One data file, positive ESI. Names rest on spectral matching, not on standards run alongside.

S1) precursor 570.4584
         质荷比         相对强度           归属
    133.0860          100   C6H13O3+
    177.1123           30   C8H17O4+
    221.1387            3
    283.1754            5  C12H27O7+
    327.2018            6  C14H31O8+
    371.2280           20  C16H35O9+
C29H64NO9+; most likely C29H60O9 as [M+NH4]+. No structure assigned. Class: Organooxygen compounds. Confidence 0.92. Retention 481 s.
Ranked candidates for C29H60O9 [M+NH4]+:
CCCCCCCCCCCC(C)OCCOCCOCCOCCOCCOCCOCCOCCO (0.27)
CCCCCCCCCCCCCOCCOCCOCCOCCOCCOCCOCCOCCO (0.18)
not listed (0.55)

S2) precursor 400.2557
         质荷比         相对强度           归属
    112.0871            4   C5H10N3+
    113.0709            1   C5H9N2O+
    115.0867            4  C5H11N2O+
    116.0707            5  C5H10NO2+
    158.0926           24 C6H12N3O2+
    175.1192           13 C6H15N4O2+
    198.1488            5 C11H20NO2+
    208.2064            5   C14H26N+
    226.1443            1 C12H20NO3+
    287.1007            1
    317.1173            1
    319.2856            1
    340.2233            1 C17H30N3O4+ (loss of CH4N2O)
    341.2075            1 C17H29N2O5+ (loss of CH5N3)
    359.1287            1
    382.2453            1
    383.2289            1 C18H31N4O5+ (loss of NH3)
    400.2559          100  precursor
C18H34N5O5+; most likely C18H33N5O5 as [M+H]+. No structure assigned. Confidence 0.95. Retention 227 s.

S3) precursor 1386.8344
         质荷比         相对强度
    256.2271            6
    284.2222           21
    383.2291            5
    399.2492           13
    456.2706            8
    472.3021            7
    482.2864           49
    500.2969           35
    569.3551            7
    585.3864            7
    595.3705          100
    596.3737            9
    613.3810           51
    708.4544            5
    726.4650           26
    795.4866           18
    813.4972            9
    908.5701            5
Not annotated. Retention 444 s.

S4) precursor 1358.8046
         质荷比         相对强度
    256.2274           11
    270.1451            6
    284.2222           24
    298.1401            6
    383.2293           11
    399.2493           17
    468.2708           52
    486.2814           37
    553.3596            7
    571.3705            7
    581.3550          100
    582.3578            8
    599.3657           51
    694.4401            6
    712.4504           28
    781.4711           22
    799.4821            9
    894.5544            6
Unknown. Retention 436 s.

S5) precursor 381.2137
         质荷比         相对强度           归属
    110.0713           34    C5H8N3+
    114.0550            6   C5H8NO2+
    194.1289            3
    222.1239          100 C11H16N3O2+
    223.1274            6
    250.1188           72 C12H16N3O3+
    251.1224            5
    253.1547            6 C13H21N2O3+
    268.1294           22 C12H18N3O4+
    335.2079            4
    363.2032            5 C18H27N4O4+ (loss of H2O)
    381.2136           40  precursor
C18H29N4O5+; most likely C18H28N4O5 as [M+H]+. No structure assigned. Class: Carboxylic acids and derivatives. Confidence 0.99. Retention 232 s.

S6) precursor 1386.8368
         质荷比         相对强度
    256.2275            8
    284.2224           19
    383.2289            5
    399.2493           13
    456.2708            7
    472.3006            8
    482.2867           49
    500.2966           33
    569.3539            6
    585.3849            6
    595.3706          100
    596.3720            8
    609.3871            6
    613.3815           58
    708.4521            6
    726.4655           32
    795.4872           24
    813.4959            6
Unassigned. Retention 446 s.

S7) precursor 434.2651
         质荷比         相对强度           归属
    120.0809           50    C8H10N+
    128.1071            9   C7H14NO+
    162.0915          100  C10H12NO+
    163.0946            5
    229.1702           12  C15H21N2+
    245.1862           11 C12H25N2O3+
    257.1651           15 C16H21N2O+
    275.1756           95 C16H23N2O2+
    276.1793           10
    285.1594            3
    287.1970            4 C14H27N2O4+
    303.1708            9 C17H23N2O3+
C23H36N3O5+; most likely C23H35N3O5 as [M+H]+. No structure assigned. Confidence 0.99. Retention 305 s.

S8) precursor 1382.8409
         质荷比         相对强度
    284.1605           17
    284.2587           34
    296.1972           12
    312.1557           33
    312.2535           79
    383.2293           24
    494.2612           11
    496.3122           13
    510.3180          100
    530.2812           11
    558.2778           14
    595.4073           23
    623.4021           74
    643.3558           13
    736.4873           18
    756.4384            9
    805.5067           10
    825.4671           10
Unknown. Retention 479 s.

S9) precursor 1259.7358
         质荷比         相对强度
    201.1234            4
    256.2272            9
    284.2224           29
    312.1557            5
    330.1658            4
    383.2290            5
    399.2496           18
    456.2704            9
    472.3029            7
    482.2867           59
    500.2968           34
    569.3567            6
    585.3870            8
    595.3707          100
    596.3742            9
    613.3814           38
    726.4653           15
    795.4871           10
Not annotated. Retention 425 s.

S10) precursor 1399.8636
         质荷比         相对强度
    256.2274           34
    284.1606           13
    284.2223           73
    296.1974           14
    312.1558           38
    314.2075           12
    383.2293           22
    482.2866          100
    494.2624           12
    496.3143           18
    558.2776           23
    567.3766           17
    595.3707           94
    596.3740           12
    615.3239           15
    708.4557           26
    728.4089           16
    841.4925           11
Unassigned. Retention 464 s.

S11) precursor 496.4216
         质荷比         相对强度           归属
    101.0599            7    C5H9O2+
    109.0649            5     C7H9O+
    109.1014            6     C8H13+
    111.0805            5    C7H11O+
    113.0597            6    C6H9O2+
    115.0754            8   C6H11O2+
    123.0418           13
    123.0805            9    C8H11O+
    131.0702            5   C6H11O3+
    133.0861          100
    137.0574            7
    177.1125           39
    195.1230           10   C8H19O5+
    237.1100            7
    239.1492           10  C10H23O6+
    283.1755           95  C12H27O7+
    284.1790            9
    496.4218            5  precursor
C26H58NO7+; most likely C26H54O7 as [M+NH4]+. No structure assigned. Class: Organooxygen compounds. Confidence 0.91. Retention 469 s.
Ranked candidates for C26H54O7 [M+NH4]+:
3,6,9,12,15,18-Hexaoxadotriacontan-1-ol, CCCCCCCCCCCCCCOCCOCCOCCOCCOCCOCCO (0.43)
CCCCCCCCCCCCC(C)OCCOCCOCCOCCOCCOCCO (in silico) (0.07)
not listed (0.50)

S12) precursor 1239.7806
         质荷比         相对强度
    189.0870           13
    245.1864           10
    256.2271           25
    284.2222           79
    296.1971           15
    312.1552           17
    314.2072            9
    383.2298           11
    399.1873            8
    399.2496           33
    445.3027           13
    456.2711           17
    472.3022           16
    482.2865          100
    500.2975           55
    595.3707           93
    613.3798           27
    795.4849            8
No annotation. Retention 448 s.

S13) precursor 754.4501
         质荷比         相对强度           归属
    169.1337            7  C9H17N2O+
    195.1129            4
    197.1286           17 C10H17N2O2+
    263.1393           24 C14H19N2O3+
    296.1971           33 C15H26N3O3+
    360.1922          100
    361.1953           12
    367.2710            8 C19H35N4O3+
    395.2656            6
Ion formula C39H60N7O8+; adduct and structure open. Class: Polypeptides. Confidence 0.92. Retention 232 s.

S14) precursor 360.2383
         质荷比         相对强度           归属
    126.0551           33   C6H8NO2+
    144.0657          100  C6H10NO3+
    145.0690            3
    163.1484            4
    264.1963            3
    276.1961            4 C17H26NO2+ (loss of CH8O4)
    278.2119            6 C17H28NO2+ (loss of CH6O4)
    294.2067           44 C17H28NO3+ (loss of CH6O3)
    295.2103            4
    324.2174            5 C18H30NO4+ (loss of 2 H2O)
    342.2279            7 C18H32NO5+ (loss of H2O)
    360.2382            3  precursor
Ion formula C18H34NO6+; adduct and structure open. Confidence 1.00. Retention 272 s.

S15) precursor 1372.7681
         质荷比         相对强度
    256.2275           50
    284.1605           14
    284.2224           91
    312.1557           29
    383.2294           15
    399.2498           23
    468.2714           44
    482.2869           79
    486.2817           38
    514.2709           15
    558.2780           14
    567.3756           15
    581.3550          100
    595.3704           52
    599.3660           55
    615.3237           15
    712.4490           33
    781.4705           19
Not annotated. Retention 447 s.

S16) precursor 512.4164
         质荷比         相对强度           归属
    123.0806            3
    133.0860          100   C6H13O3+
    134.0894            4
    177.1123           24   C8H17O4+
    221.1389            4
    239.1495            6  C10H23O6+
    283.1750            6  C12H27O7+
    327.2017           35  C14H31O8+
C26H58NO8+; most likely C26H54O8 as [M+NH4]+. No structure assigned. Confidence 0.96. Retention 468 s.
Ranked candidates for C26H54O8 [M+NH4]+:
Dodecylheptaglycol, CCCCCCCCCCCCOCCOCCOCCOCCOCCOCCOCCO (0.38)
CCCCCCCCCCC(C)OCCOCCOCCOCCOCCOCCOCCO (in silico) (0.04)
CCCCCCCC(CCCC)OCCOCCOCCOCCOCCOCCOCCO (0.04)
not listed (0.54)

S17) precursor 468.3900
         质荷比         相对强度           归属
    123.0418            3
    123.0806            3
    133.0860          100
    134.0893            3
    177.1124           34
    195.1229            9   C8H19O5+
    239.1493           10  C10H23O6+
    283.1755           76  C12H27O7+
    284.1789            5
C24H54NO7+; most likely C24H50O7 as [M+NH4]+. No structure assigned. Class: Organooxygen compounds. Confidence 0.96. Retention 469 s.
Ranked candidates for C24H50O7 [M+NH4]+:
Hexaethylene glycol monododecyl ether, CCCCCCCCCCCCOCCOCCOCCOCCOCCOCCO (0.30)
CCCCCCCCCCC(C)OCCOCCOCCOCCOCCOCCO (in silico) (0.07)
CC(C)CC(C)CC(CC(C)C)OCCOCCOCCOCCOCCOCCO (0.07)
not listed (0.56)

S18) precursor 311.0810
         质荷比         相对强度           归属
    108.0444            7    C6H6NO+
    155.0690            1
    156.0114           33 C6H6NO2S+ (piece *S(=O)(=O)c1ccc(N)cc1)
    156.0769           32 C6H10N3O2+ (piece *Nc1cc(OC)nc(OC)n1)
    157.0150            1
    157.0800            1
    218.0231            9 C6H8N3O4S+ (piece *S(=O)(=O)Nc1cc(OC)nc(OC)n1)
    245.1034           15 C12H13N4O2+ (loss of H2O2S)
    246.1071            1
    311.0810          100  precursor
Level 2: Sulfadimethoxine | C12H14N4O4S | [M+H]+ | COc1cc(NS(=O)(=O)c2ccc(N)cc2)nc(OC)n1. Class: Benzene and substituted derivatives. Retention 231 s.

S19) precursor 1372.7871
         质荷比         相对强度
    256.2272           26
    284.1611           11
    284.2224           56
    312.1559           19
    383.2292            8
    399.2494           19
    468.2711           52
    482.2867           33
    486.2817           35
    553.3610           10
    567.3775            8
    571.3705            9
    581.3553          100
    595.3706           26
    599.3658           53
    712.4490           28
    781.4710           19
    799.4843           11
Not annotated. Retention 447 s.

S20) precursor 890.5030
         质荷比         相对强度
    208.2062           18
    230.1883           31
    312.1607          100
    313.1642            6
No confident match or formula. Retention 235 s.

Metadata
Source: Pseudomonas sp. OV657
MS platform: Q Exactive
Study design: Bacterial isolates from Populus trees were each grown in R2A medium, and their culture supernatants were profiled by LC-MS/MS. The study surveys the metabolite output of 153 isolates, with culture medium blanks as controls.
Extract: methanol-water (1:1)
Medium: R2A
Strain: Pseudomonas sp. OV657
Method: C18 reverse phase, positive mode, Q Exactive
Material: culture supernatant
Study: Populus trees 153 microbial isolates
Tags: Populus tree, Plant-microbiome
